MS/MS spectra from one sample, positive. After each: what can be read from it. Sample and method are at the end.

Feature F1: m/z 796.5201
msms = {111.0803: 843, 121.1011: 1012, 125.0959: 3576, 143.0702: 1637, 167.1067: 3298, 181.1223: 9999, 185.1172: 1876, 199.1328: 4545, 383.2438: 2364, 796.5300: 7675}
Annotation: [M+NH4]+ of Trinactin (C43H70O12); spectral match. CCC1CC2CCC(O2)C(C)C(=O)OC(CC)CC2CCC(O2)C(C)C(=O)OC(CC)CC2CCC(O2)C(C)C(=O)OC(C)CC2CCC(O2)C(C)C(=O)O1 Regioisomers cannot be ruled out by MS2. It comes off at 717 s.
Peaks:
111.0803 = C7H11O+
121.1011 = C9H13+
125.0959 = C8H13O+
143.0702 = C7H11O3+
167.1067 = C10H15O2+
181.1223 = C11H17O2+
185.1172 = C10H17O3+
199.1328 = C11H19O3+
383.2438 = C21H35O6+

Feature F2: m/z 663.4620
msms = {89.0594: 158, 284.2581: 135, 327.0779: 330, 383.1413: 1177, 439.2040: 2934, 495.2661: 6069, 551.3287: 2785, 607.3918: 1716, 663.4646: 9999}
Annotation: Unassigned. It comes off at 709 s.

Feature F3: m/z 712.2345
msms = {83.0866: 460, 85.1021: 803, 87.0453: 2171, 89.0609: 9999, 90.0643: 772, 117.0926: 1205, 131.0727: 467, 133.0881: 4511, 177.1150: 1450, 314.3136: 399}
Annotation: No confident match or formula. It comes off at 710 s.

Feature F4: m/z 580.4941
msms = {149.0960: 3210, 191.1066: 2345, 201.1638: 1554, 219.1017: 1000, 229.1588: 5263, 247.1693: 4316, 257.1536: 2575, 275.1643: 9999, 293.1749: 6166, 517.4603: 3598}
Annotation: C35H66NO5+; most likely C35H62O5 as [M+NH4]+. No structure assigned. Confidence 0.98. It comes off at 727 s.
Peaks:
149.0960 = C10H13O+
191.1066 = C12H15O2+
201.1638 = C15H21+
219.1017 = C13H15O3+
229.1588 = C16H21O+
247.1693 = C16H23O2+
257.1536 = C17H21O2+
275.1643 = C17H23O3+
293.1749 = C17H25O4+
517.4603 = C34H61O3+ loss of CH5NO2

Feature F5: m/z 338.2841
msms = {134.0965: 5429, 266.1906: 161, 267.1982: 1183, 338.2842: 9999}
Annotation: The ion is C24H36N+. Likely class: Benzene and substituted derivatives. Confidence 1.00. It comes off at 712 s.
Peaks:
134.0965 = C9H12N+
267.1982 = C19H25N+•
338.2842 = C24H36N+ precursor

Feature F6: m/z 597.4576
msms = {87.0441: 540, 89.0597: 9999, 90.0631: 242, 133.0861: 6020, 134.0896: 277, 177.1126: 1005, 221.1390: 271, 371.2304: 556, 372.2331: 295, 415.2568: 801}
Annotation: C31H65O10+; most likely C31H64O10 as [M+H]+. No structure assigned. Confidence 0.92. It comes off at 664 s.
Peaks:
87.0441 = C4H7O2+
89.0597 = C4H9O2+
133.0861 = C6H13O3+
177.1126 = C8H17O4+
Candidates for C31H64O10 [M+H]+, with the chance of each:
CCCCCCCCCCCCCOCCOCCOCCOCCOCCOCCOCCOCCOCCO, p=15%
other, p=85%

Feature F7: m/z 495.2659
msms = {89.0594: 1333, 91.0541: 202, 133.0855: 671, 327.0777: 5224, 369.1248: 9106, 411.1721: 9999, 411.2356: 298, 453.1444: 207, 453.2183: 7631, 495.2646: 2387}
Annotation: C30H40O4P+; most likely C30H39O4P as [M+H]+. No structure assigned. Confidence 0.99. It comes off at 713 s.
Peaks:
327.0777 = C18H16O4P+
369.1248 = C21H22O4P+
411.1721 = C24H28O4P+ loss of C6H12
453.2183 = C27H34O4P+ loss of C3H6
495.2646 = C30H40O4P+ precursor
Candidates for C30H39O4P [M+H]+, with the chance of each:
bis[2,6-di(propan-2-yl)phenyl] phenyl phosphate, CC(C)c1cccc(C(C)C)c1OP(=O)(Oc1ccccc1)Oc1c(C(C)C)cccc1C(C)C, p=25%
bis[2,4-di(propan-2-yl)phenyl] phenyl phosphate, CC(C)c1ccc(OP(=O)(Oc2ccccc2)Oc2ccc(C(C)C)cc2C(C)C)c(C(C)C)c1, p=13%
CC(C)c1ccc(OP(=O)(Oc2ccccc2)Oc2ccc(C(C)C)c(C(C)C)c2)cc1C(C)C (in silico), p=3%
other, p=59%

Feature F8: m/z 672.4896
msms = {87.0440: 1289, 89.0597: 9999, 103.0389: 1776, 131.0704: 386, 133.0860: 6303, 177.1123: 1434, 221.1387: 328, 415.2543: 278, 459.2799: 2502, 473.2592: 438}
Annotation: C33H70NO12+; most likely C33H66O12 as [M+NH4]+. No structure assigned. Confidence 0.98. It comes off at 660 s.
Peaks:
87.0440 = C4H7O2+
89.0597 = C4H9O2+
103.0389 = C4H7O3+
133.0860 = C6H13O3+
177.1123 = C8H17O4+
459.2799 = C20H43O11+
473.2592 = C20H41O12+
Candidates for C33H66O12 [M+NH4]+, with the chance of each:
CCCCCCCCCCCCC(=O)OCCOCCOCCOCCOCCOCCOCCOCCOCCOCCO (in silico), p=9%
CCCCCCCCCCCCCOC(=O)COCCOCCOCCOCCOCCOCCOCCOCCOCCO (in silico), p=4%
other, p=87%

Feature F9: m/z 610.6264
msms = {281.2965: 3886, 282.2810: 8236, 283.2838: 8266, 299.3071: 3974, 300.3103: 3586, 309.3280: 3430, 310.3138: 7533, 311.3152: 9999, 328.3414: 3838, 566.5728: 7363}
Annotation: Unknown. It comes off at 729 s.

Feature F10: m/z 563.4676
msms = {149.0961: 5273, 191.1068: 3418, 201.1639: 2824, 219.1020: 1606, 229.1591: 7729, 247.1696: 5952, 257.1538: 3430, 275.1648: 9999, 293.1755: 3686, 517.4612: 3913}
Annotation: C35H63O5+; most likely C35H62O5 as [M+H]+. No structure assigned. Confidence 0.82. It comes off at 727 s.
Peaks:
149.0961 = C10H13O+
191.1068 = C12H15O2+
201.1639 = C15H21+
219.1020 = C13H15O3+
229.1591 = C16H21O+
247.1696 = C16H23O2+
257.1538 = C17H21O2+
275.1648 = C17H23O3+
293.1755 = C17H25O4+
517.4612 = C34H61O3+ loss of CH2O2

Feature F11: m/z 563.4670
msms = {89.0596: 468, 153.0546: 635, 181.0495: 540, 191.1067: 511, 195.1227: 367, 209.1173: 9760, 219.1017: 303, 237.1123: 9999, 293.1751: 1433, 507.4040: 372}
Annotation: C35H63O5+; most likely C35H62O5 as [M+H]+. No structure assigned. Confidence 0.97. It comes off at 777 s.
Peaks:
153.0546 = C8H9O3+
181.0495 = C9H9O4+
191.1067 = C12H15O2+
209.1173 = C12H17O3+
237.1123 = C13H17O4+
293.1751 = C17H25O4+

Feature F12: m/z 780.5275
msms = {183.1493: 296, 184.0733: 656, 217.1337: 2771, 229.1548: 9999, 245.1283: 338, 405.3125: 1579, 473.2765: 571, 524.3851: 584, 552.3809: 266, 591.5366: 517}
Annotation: No confident match or formula. It comes off at 665 s.

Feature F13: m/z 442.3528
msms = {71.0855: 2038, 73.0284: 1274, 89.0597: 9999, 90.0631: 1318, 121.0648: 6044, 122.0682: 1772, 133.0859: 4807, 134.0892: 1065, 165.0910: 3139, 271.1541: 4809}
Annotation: The ion is C25H48NO5+. Confidence 0.96. It comes off at 640 s.
Peaks:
71.0855 = C5H11+
73.0284 = C3H5O2+
121.0648 = C8H9O+
165.0910 = C10H13O2+
271.1541 = C14H23O5+

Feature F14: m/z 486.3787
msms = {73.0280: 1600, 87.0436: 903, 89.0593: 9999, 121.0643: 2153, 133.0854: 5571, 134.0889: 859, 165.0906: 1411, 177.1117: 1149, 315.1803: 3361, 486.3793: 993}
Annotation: C27H52NO6+; most likely C27H48O6 as [M+NH4]+. No structure assigned. Confidence 0.91. It comes off at 640 s.
Peaks:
73.0280 = C3H5O2+
87.0436 = C4H7O2+
121.0643 = C8H9O+
165.0906 = C10H13O2+
315.1803 = C16H27O6+
486.3793 = C27H52NO6+ precursor

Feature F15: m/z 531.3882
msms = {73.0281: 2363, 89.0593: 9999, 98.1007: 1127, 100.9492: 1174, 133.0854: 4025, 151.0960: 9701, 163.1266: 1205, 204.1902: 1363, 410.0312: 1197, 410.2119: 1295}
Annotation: C27H56NaO8+; most likely C27H56O8 as [M+Na]+. No structure assigned. Likely class: Organooxygen compounds. This ion alone may not settle the call. Confidence 0.91. It comes off at 733 s.
Peaks:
73.0281 = C3H5O2+
151.0960 = C6H15O4+

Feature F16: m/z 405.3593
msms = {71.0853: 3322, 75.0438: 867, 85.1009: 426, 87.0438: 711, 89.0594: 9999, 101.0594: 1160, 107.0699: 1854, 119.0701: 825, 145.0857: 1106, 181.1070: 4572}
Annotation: C23H49O5+; most likely C23H48O5 as [M+H]+. No structure assigned. Likely class: Glycerolipids. Confidence 0.99. It comes off at 697 s.
Peaks:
71.0853 = C5H11+
75.0438 = C3H7O2+
85.1009 = C6H13+
87.0438 = C4H7O2+
101.0594 = C5H9O2+
107.0699 = C4H11O3+
119.0701 = C5H11O3+
145.0857 = C7H13O3+
181.1070 = C7H17O5+
Candidates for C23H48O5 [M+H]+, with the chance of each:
CCCCCCCCCCCCCCCCOCC(O)COCCOCCO (in silico), p=9%
3-(3-hexadecoxy-2-methoxypropoxy)propane-1,2-diol, CCCCCCCCCCCCCCCCOCC(COCC(O)CO)OC, p=3%
1-octoxy-3-[2-(2-octoxyethoxy)ethoxy]propan-2-ol, CCCCCCCCOCCOCCOCC(O)COCCCCCCCC, p=3%
other, p=85%

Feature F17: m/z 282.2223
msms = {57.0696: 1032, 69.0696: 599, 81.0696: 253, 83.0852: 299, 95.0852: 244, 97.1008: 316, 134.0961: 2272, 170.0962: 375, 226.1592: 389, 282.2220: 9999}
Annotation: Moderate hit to DBDPA, CC(C)(C)c1ccc(Nc2ccc(C(C)(C)C)cc2)cc1; C20H27N as [M+H]+. The formula is firmer than the structure. It comes off at 672 s.
Peaks:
57.0696 = C4H9+
134.0961 = C9H12N+
170.0962 = C12H12N+
226.1592 = C16H20N+ loss of C4H8
282.2220 = C20H28N+ precursor

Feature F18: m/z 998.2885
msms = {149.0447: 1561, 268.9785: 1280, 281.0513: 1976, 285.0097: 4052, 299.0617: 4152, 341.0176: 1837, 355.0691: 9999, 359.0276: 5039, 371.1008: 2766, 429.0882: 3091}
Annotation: Unassigned. It comes off at 686 s.

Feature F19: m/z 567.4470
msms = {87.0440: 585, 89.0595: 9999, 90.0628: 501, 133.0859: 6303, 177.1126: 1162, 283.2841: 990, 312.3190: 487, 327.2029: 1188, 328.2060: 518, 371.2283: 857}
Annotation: C30H63O9+; most likely C30H62O9 as [M+H]+. No structure assigned. Confidence 0.97. It comes off at 685 s.
Peaks:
87.0440 = C4H7O2+
89.0595 = C4H9O2+
133.0859 = C6H13O3+
177.1126 = C8H17O4+
371.2283 = C16H35O9+
Candidates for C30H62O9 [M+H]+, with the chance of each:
CCCCCCCCCCCCCCOCCOCCOCCOCCOCCOCCOCCOCCO, p=30%
other, p=70%

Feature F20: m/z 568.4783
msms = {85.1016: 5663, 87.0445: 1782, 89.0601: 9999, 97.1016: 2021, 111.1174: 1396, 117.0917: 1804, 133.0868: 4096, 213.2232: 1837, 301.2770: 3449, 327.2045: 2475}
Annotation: The ion is C30H66NO8+. Likely class: Organooxygen compounds. Confidence 0.99. It comes off at 700 s.
Peaks:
85.1016 = C6H13+
87.0445 = C4H7O2+
97.1016 = C7H13+
111.1174 = C8H15+
117.0917 = C6H13O2+
301.2770 = C21H35N+•

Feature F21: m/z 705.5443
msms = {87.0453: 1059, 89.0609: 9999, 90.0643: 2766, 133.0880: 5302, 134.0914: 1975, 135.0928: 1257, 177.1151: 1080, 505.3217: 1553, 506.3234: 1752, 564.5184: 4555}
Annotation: No annotation. It comes off at 662 s.

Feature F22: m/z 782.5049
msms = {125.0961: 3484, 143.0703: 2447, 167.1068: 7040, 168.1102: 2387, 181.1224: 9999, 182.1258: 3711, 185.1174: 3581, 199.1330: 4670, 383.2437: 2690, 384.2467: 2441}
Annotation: C42H68O12, [M+NH4]+: Dinactin or an isomer (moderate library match). CCC1CC2CCC(O2)C(C)C(=O)OC(C)CC2CCC(O2)C(C)C(=O)OC(CC)CC2CCC(O2)C(C)C(=O)OC(C)CC2CCC(O2)C(C)C(=O)O1. It comes off at 710 s.
Peaks:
125.0961 = C8H13O+
143.0703 = C7H11O3+
167.1068 = C10H15O2+
181.1224 = C11H17O2+
185.1174 = C10H17O3+
199.1330 = C11H19O3+
383.2437 = C21H35O6+

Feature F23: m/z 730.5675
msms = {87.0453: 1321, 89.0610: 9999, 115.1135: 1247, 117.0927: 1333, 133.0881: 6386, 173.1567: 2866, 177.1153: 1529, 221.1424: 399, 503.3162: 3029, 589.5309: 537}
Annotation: Unassigned. It comes off at 663 s.

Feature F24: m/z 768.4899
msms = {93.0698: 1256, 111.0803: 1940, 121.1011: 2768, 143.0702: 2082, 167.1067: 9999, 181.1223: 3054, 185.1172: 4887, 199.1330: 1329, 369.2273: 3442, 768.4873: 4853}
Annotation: [M+NH4]+ of Monactin (C41H66O12); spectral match. CCC1CC2CCC(O2)C(C)C(=O)OC(C)CC2CCC(O2)C(C)C(=O)OC(C)CC2CCC(O2)C(C)C(=O)OC(C)CC2CCC(O2)C(C)C(=O)O1. It comes off at 699 s.
Peaks:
93.0698 = C7H9+
111.0803 = C7H11O+
121.1011 = C9H13+
143.0702 = C7H11O3+
167.1067 = C10H15O2+
181.1223 = C11H17O2+
185.1172 = C10H17O3+
199.1330 = C11H19O3+
369.2273 = C20H33O6+
768.4873 = C41H70NO12+ precursor

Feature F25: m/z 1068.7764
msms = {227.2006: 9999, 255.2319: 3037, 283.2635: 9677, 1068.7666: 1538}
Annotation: No annotation. It comes off at 694 s.

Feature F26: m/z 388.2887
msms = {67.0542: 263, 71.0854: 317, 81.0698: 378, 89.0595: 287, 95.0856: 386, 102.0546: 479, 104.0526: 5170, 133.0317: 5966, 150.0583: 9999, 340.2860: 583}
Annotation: Putatively Met-C16:0 (C21H41NO3S, [M+H]+): CCCCCCCCCCCCCCCC(=O)NC(CCSC)C(=O)O Chain, branch and double-bond positions are not determined. It comes off at 678 s.
Peaks:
67.0542 = C5H7+
71.0854 = C5H11+
81.0698 = C6H9+
95.0856 = C7H11+
102.0546 = C4H8NO2+
104.0526 = C4H10NS+
133.0317 = C5H9O2S+
150.0583 = C5H12NO2S+

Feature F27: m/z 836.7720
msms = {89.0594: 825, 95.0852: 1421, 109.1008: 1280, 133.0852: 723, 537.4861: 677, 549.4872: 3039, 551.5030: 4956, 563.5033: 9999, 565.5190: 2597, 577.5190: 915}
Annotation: Lipid: TG 49:1 (C52H98O6, [M+NH4]+). It comes off at 719 s.
Peaks:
95.0852 = C7H11+
109.1008 = C8H13+
537.4861 = C34H65O4+
549.4872 = C35H65O4+
551.5030 = C35H67O4+
563.5033 = C36H67O4+
565.5190 = C36H69O4+
577.5190 = C37H69O4+

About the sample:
Source: Escherichia coli
MS platform: Orbitrap ID-X
Study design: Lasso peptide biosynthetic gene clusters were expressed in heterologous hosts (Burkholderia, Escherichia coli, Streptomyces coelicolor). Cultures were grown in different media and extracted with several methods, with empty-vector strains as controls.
Sample: extract: methanol pellet extraction; medium: LB; method: Orbitrap ID-X LC-MS/MS
Dataset: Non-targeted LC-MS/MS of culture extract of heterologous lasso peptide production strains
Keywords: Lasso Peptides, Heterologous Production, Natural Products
